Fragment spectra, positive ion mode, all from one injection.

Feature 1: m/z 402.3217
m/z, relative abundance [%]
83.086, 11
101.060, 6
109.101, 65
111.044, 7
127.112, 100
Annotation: Tentative composition C22H44NO5+. Observed at 424 s.

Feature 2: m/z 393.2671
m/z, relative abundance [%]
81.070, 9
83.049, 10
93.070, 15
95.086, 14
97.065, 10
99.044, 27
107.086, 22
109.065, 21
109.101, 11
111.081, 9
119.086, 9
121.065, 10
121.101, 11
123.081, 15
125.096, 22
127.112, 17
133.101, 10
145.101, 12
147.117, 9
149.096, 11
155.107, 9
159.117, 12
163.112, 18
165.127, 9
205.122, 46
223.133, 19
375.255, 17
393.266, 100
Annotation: Formula only (level 4): C20H40O5S, [M+H]+. Observed at 290 s.

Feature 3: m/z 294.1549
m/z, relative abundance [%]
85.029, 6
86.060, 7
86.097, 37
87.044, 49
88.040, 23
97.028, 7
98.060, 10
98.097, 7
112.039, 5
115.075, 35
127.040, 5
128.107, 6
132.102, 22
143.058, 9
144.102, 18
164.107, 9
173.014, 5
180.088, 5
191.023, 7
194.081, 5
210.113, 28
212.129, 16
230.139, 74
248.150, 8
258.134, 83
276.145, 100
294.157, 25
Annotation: C12H24NO7+; most likely C12H23NO7 as [M+H]+. No structure assigned. Likely class: Carboxylic acids and derivatives. Observed at 27 s.

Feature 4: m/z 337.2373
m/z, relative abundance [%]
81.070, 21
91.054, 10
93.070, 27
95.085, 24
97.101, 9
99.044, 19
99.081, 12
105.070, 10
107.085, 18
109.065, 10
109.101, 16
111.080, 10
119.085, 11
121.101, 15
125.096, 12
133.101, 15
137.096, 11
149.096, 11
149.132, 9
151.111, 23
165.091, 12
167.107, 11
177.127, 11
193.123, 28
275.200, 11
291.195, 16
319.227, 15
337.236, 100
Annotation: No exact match. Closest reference: 5-(1,2,4a,5-tetramethyl-7-oxo-3,4,8,8a-tetrahydro-2H-naphthalen-1-yl)-3-methylpentanoic acid, CC1=CC(=O)CC2C1(C)CCC(C)C2(C)CCC(C)CC(=O)O ([M+H]+ 321.2424), shifted by +15.9949 (+O). (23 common, 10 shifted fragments) That gives C20H32O4 ([M+H]+). The link is tentative. Observed at 339 s.

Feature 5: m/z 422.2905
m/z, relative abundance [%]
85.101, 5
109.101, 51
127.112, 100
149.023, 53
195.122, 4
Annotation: Tentative composition C24H40NO5+. Observed at 428 s.

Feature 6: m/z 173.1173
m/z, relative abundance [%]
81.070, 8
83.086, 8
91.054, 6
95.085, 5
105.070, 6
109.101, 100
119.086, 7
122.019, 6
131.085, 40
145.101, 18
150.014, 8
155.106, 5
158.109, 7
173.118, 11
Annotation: C9H17O3+; most likely C9H16O3 as [M+H]+. No structure assigned. Observed at 315 s.
Chance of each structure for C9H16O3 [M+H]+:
  FA 9:1+1O, O=CCCCCCCCC(=O)O: 0.08
  8-oxo-nonanoic acid, CC(=O)CCCCCCC(=O)O: 0.03
  not listed: 0.89

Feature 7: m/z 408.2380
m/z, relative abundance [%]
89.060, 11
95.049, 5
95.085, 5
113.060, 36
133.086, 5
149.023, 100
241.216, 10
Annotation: The ion is C22H34NO6+. Observed at 379 s.

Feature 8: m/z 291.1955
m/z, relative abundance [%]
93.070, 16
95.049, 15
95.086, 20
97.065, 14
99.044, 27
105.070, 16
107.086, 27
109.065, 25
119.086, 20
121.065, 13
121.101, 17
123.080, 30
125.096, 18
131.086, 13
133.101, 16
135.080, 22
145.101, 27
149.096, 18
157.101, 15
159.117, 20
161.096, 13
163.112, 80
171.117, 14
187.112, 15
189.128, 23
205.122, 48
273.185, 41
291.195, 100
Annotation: Level 3: related to the [M+H]+ ion of Isopetasol, CC(C)=C1CC2(C)C(=CC1=O)CCC(O)C2C, with +C3H4O (+56.0262 Da). 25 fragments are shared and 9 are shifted. That gives C18H26O3 ([M+H]+). The scaffold is a hypothesis. Observed at 193 s.

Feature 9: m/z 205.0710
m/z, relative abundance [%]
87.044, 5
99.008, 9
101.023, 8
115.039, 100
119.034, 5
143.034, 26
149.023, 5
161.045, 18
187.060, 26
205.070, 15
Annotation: The ion is C8H13O6+. Observed at 28 s.

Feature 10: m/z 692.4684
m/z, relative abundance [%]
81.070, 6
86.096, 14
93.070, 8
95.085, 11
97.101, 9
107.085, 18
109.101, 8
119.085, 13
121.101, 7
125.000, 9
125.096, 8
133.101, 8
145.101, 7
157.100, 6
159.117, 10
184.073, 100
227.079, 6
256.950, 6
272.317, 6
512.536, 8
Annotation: Level 4: C39H67NO7P+. Observed at 383 s.

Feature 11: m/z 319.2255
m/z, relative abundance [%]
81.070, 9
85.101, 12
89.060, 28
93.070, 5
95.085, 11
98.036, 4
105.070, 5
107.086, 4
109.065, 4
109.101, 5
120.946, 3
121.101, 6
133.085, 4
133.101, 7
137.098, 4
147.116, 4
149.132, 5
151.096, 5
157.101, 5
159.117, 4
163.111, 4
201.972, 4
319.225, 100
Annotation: The ion is C18H32NaO3+. This ion alone may not settle the call. Observed at 382 s.

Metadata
Study organism: Homo sapiens
Instrument: Q Exactive
Material: surface swab
Setting: house
Extract: ethanol
Project: Homechem LCMS data
MassIVE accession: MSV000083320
